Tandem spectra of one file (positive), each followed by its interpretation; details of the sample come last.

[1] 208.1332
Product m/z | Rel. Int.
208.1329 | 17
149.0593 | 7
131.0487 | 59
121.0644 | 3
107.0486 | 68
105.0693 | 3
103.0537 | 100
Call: Composition C12H18NO2+; not identified further. Confidence 1.00. Observed at 268 s.
Peaks: 103.0537 C8H7+; 107.0486 C7H7O+; 131.0487 C9H7O+ loss of C3H11NO; 149.0593 C9H9O2+ loss of C3H9N; 208.1329 precursor

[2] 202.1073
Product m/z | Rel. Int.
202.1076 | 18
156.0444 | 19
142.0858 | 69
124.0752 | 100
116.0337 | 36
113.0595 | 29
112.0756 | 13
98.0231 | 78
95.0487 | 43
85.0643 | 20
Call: Composition C9H16NO4+; not identified further. Confidence 1.00. Observed at 235 s.
Peaks: 85.0643 C5H9O+; 95.0487 C6H7O+; 98.0231 C4H4NO2+; 112.0756 C6H10NO+ loss of C3H6O3; 113.0595 C6H9O2+ loss of C3H7NO2; 116.0337 C4H6NO3+ loss of C5H10O; 124.0752 C7H10NO+ loss of C2H6O3; 142.0858 C7H12NO2+ loss of C2H4O2; 202.1076 precursor

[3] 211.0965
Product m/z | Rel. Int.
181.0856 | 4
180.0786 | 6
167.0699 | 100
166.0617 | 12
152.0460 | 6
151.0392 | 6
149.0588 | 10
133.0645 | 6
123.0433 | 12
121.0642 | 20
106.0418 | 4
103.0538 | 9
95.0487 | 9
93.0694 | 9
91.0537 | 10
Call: C11H15O4+; most likely C11H14O4 as [M+H]+. No structure assigned. Confidence 0.73. Observed at 241 s.
Ranked candidates for C11H14O4 [M+H]+: 16% 3-(4-hydroxy-3,5-dimethoxyphenyl)propanal, COc1cc(CCC=O)cc(OC)c1O; 84% something else
Peaks: 91.0537 C7H7+; 93.0694 C7H9+; 95.0487 C6H7O+; 103.0538 C8H7+; 121.0642 C8H9O+ loss of C3H6O3; 123.0433 C7H7O2+ loss of C4H8O2; 133.0645 C9H9O+ loss of C2H6O3; 149.0588 C9H9O2+ loss of C2H6O2; 151.0392 C8H7O3+ loss of C3H8O; 166.0617 C9H10O3+•; 167.0699 C9H11O3+ loss of C2H4O; 181.0856 C10H13O3+ loss of CH2O

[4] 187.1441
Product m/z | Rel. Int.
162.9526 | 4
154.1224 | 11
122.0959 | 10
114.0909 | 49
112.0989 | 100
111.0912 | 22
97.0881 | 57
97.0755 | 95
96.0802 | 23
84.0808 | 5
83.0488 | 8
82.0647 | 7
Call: C9H19N2O2+; most likely C9H18N2O2 as [M+H]+. No structure assigned. Confidence 0.91. Observed at 263 s.
Peaks: 82.0647 C5H8N+; 83.0488 C5H7O+; 84.0808 C5H10N+; 96.0802 C6H10N+ loss of C3H9NO2; 97.0755 C5H9N2+ loss of C4H10O2; 111.0912 C6H11N2+ loss of C3H8O2; 114.0909 C6H12NO+ loss of C3H7NO; 122.0959 C8H12N+ loss of CH7NO2

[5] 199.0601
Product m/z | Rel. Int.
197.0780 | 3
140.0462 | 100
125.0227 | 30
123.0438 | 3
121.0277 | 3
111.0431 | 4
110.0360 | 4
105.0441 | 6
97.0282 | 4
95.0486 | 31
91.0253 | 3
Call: Level 3: C9H10O5 | [M+H]+ | Syringic acid or isomer | COc1cc(C(=O)O)cc(OC)c1O. Belongs to Benzenoids > Benzene and substituted derivatives. Observed at 272 s.
Peaks: 95.0486 C6H7O+; 97.0282 C5H5O2+; 111.0431 C6H7O2+ loss of C3H4O3; 121.0277 C7H5O2+ loss of C2H6O3; 123.0438 C7H7O2+ loss of C2H4O3; 125.0227 C6H5O3+ loss of C3H6O2; 140.0462 C7H8O3+•

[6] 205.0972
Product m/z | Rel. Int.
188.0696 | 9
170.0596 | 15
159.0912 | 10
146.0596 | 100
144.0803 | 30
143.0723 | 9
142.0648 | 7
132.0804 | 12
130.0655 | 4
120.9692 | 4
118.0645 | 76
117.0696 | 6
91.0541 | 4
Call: Putatively Tryptophan (C11H12N2O2, [M+H]+): O=C(O)C(N)Cc1c[nH]c2ccccc12. (Organoheterocyclic compounds > Indoles and derivatives). Observed at 267 s.
Peaks: 91.0541 C7H7+; 117.0696 C9H9+ loss of C2H4N2O2; 118.0645 C8H8N+ from *c1c[nH]c2ccccc12; 130.0655 C9H8N+ indolylmethyl (quinolinium); 132.0804 C9H10N+ from *Cc1c[nH]c2ccccc12; 142.0648 C10H8N+ loss of CH5NO2; 144.0803 C10H10N+ loss of CH3NO2; 146.0596 C9H8NO+ loss of C2H5NO; 159.0912 C10H11N2+ tryptophan immonium; 170.0596 C11H8NO+ loss of H2O + NH3; 188.0696 C11H10NO2+ loss of NH3

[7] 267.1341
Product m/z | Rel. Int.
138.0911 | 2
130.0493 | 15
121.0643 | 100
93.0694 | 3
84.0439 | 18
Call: C13H19N2O4+; most likely C13H18N2O4 as [M+H]+. No structure assigned. Likely class: Carboxylic acids and derivatives. Confidence 1.00. Observed at 255 s.
Ranked candidates for C13H18N2O4 [M+H]+: 56% gamma-glutamyltyramine, NC(CCC(=O)NCCc1ccc(O)cc1)C(=O)O; 44% something else
Peaks: 84.0439 C4H6NO+; 121.0643 C8H9O+; 130.0493 C5H8NO3+

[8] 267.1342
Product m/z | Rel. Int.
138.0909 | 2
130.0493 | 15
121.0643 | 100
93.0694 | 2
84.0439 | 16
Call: C13H19N2O4+; most likely C13H18N2O4 as [M+H]+. No structure assigned. Likely class: Carboxylic acids and derivatives. Confidence 1.00. Observed at 264 s.
Ranked candidates for C13H18N2O4 [M+H]+: 56% gamma-glutamyltyramine, NC(CCC(=O)NCCc1ccc(O)cc1)C(=O)O; 44% something else
Peaks: 84.0439 C4H6NO+; 121.0643 C8H9O+; 130.0493 C5H8NO3+

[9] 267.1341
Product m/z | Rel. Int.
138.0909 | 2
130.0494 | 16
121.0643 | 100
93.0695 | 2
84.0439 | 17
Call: C13H19N2O4+; most likely C13H18N2O4 as [M+H]+. No structure assigned. Likely class: Carboxylic acids and derivatives. Confidence 1.00. Observed at 261 s.
Ranked candidates for C13H18N2O4 [M+H]+: 56% gamma-glutamyltyramine, NC(CCC(=O)NCCc1ccc(O)cc1)C(=O)O; 44% something else
Peaks: 84.0439 C4H6NO+; 121.0643 C8H9O+; 130.0494 C5H8NO3+

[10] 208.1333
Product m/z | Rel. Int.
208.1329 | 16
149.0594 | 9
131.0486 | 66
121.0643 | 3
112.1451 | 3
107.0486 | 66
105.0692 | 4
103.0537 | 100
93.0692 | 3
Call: Composition C12H18NO2+; not identified further. Confidence 1.00. Observed at 264 s.
Peaks: 103.0537 C8H7+; 105.0692 C8H9+; 107.0486 C7H7O+; 131.0486 C9H7O+ loss of C3H11NO; 149.0594 C9H9O2+ loss of C3H9N; 208.1329 precursor

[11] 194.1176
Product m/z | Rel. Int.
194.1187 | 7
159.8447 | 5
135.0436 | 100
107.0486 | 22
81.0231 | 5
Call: Composition C11H16NO2+; not identified further. Confidence 0.99. Observed at 264 s.
Peaks: 107.0486 C7H7O+ loss of C4H9NO; 135.0436 C8H7O2+ loss of C3H9N; 194.1187 precursor

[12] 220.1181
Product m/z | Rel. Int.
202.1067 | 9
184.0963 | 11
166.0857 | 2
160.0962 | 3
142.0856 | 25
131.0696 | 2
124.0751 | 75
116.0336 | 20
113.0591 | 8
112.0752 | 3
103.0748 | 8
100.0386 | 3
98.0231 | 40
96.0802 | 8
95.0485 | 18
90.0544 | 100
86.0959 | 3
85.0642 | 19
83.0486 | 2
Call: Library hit: pantothenic acid; C9H17NO5; [M+H]+; CC(C)(CO)C(O)C(=O)NCCC(=O)O. Belongs to Organic oxygen compounds / Organooxygen compounds. Observed at 234 s.
Peaks: 85.0642 C5H9O+; 90.0544 C3H8NO2+; 95.0485 C6H7O+; 98.0231 C4H4NO2+; 116.0336 C4H6NO3+ from *C(=O)NCCC(=O)O; 124.0751 C7H10NO+ loss of C2H8O4; 142.0856 C7H12NO2+ loss of C2H6O3; 184.0963 C9H14NO3+ loss of 2 H2O; 202.1067 C9H16NO4+ loss of H2O

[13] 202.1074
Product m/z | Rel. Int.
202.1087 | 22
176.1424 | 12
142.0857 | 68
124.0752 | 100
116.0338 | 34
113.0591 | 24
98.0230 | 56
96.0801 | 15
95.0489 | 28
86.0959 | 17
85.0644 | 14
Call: Composition C9H16NO4+; not identified further. Confidence 1.00. Observed at 232 s.
Peaks: 85.0644 C5H9O+; 86.0959 C5H12N+; 95.0489 C6H7O+; 96.0801 C6H10N+; 98.0230 C4H4NO2+; 113.0591 C6H9O2+ loss of C3H7NO2; 116.0338 C4H6NO3+ loss of C5H10O; 124.0752 C7H10NO+ loss of C2H6O3; 142.0857 C7H12NO2+ loss of C2H4O2; 202.1087 precursor

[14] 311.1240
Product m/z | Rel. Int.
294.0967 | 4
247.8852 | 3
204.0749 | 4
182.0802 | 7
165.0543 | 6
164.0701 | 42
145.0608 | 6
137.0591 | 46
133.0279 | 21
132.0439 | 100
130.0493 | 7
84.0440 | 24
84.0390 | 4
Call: C14H19N2O6+; most likely C14H18N2O6 as [M+H]+. No structure assigned. Confidence 0.84. Observed at 232 s.
Peaks: 84.0440 C4H6NO+; 130.0493 C5H8NO3+; 132.0439 C8H6NO+; 133.0279 C8H5O2+; 137.0591 C8H9O2+; 145.0608 C5H9N2O3+; 164.0701 C9H10NO2+; 165.0543 C9H9O3+; 182.0802 C9H12NO3+

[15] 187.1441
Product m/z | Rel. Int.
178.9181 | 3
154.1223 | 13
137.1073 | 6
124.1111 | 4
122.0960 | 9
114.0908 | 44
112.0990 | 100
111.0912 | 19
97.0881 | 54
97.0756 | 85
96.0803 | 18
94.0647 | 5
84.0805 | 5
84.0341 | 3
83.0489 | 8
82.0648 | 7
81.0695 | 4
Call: C9H19N2O2+; most likely C9H18N2O2 as [M+H]+. No structure assigned. Confidence 0.91. Observed at 266 s.
Peaks: 82.0648 C5H8N+; 83.0489 C5H7O+; 84.0805 C5H10N+; 94.0647 C6H8N+ loss of C3H11NO2; 96.0803 C6H10N+ loss of C3H9NO2; 97.0756 C5H9N2+ loss of C4H10O2; 111.0912 C6H11N2+ loss of C3H8O2; 114.0908 C6H12NO+ loss of C3H7NO; 122.0960 C8H12N+ loss of CH7NO2; 137.1073 C8H13N2+ loss of CH6O2

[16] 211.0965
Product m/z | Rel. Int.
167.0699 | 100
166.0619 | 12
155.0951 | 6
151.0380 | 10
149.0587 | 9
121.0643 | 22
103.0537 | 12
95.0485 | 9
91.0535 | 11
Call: C11H15O4+; most likely C11H14O4 as [M+H]+. No structure assigned. Confidence 0.72. Observed at 237 s.
Ranked candidates for C11H14O4 [M+H]+: 16% 3-(4-hydroxy-3,5-dimethoxyphenyl)propanal, COc1cc(CCC=O)cc(OC)c1O; 84% something else
Peaks: 91.0535 C7H7+; 95.0485 C6H7O+; 103.0537 C8H7+; 121.0643 C8H9O+ loss of C3H6O3; 149.0587 C9H9O2+ loss of C2H6O2; 151.0380 C8H7O3+ loss of C3H8O; 166.0619 C9H10O3+•; 167.0699 C9H11O3+ loss of C2H4O

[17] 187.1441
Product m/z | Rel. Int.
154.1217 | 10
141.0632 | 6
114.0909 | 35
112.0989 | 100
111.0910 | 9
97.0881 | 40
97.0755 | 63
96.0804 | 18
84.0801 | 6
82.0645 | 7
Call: C9H19N2O2+; most likely C9H18N2O2 as [M+H]+. No structure assigned. Confidence 0.91. Observed at 272 s.
Peaks: 82.0645 C5H8N+; 84.0801 C5H10N+; 96.0804 C6H10N+ loss of C3H9NO2; 97.0755 C5H9N2+ loss of C4H10O2; 111.0910 C6H11N2+ loss of C3H8O2; 114.0909 C6H12NO+ loss of C3H7NO

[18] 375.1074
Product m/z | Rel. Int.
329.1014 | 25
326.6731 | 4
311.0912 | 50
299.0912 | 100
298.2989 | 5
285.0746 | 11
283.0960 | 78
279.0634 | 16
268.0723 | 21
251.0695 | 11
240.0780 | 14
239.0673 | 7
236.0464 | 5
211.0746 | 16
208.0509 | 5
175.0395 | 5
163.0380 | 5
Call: C19H19O8+; most likely C19H18O8 as [M+H]+. No structure assigned. Confidence 0.86. Observed at 235 s.
Ranked candidates for C19H18O8 [M+H]+: 16% COc1cc(C2Oc3c(OC)cc(C(=O)C(=O)O)cc3C2CO)ccc1O (in silico); 84% something else
Peaks: 163.0380 C9H7O3+; 211.0746 C14H11O2+; 240.0780 C15H12O3+•; 251.0695 C16H11O3+; 268.0723 C16H12O4+•; 279.0634 C17H11O4+ loss of C2H8O4; 283.0960 C17H15O4+ loss of C2H4O4; 285.0746 C16H13O5+ loss of C3H6O3; 299.0912 C17H15O5+ loss of C2H4O3; 311.0912 C18H15O5+ loss of CH2O2 + H2O; 329.1014 C18H17O6+ loss of CH2O2

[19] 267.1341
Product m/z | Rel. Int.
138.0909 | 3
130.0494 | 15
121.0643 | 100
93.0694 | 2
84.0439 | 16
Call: C13H19N2O4+; most likely C13H18N2O4 as [M+H]+. No structure assigned. Likely class: Carboxylic acids and derivatives. Confidence 1.00. Observed at 271 s.
Ranked candidates for C13H18N2O4 [M+H]+: 56% gamma-glutamyltyramine, NC(CCC(=O)NCCc1ccc(O)cc1)C(=O)O; 44% something else
Peaks: 84.0439 C4H6NO+; 121.0643 C8H9O+; 130.0494 C5H8NO3+

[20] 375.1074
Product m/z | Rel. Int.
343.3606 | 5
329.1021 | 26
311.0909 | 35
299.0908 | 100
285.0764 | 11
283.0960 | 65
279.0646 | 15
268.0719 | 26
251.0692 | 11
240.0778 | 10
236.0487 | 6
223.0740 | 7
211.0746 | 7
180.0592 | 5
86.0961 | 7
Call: C19H19O8+; most likely C19H18O8 as [M+H]+. No structure assigned. Confidence 0.86. Observed at 252 s.
Ranked candidates for C19H18O8 [M+H]+: 16% COc1cc(C2Oc3c(OC)cc(C(=O)C(=O)O)cc3C2CO)ccc1O (in silico); 84% something else
Peaks: 211.0746 C14H11O2+; 223.0740 C15H11O2+; 240.0778 C15H12O3+•; 251.0692 C16H11O3+; 268.0719 C16H12O4+•; 279.0646 C17H11O4+ loss of C2H8O4; 283.0960 C17H15O4+ loss of C2H4O4; 299.0908 C17H15O5+ loss of C2H4O3; 311.0909 C18H15O5+ loss of CH2O2 + H2O

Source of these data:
Source: Sorghum bicolor
MS platform: Orbitrap Fusion
Sample metadata: strain: accession PI29; method: HSS T3 reversed-phase LC, positive ESI, Orbitrap Fusion; material: root
Project: Sorghum Root Metabolomics
Repository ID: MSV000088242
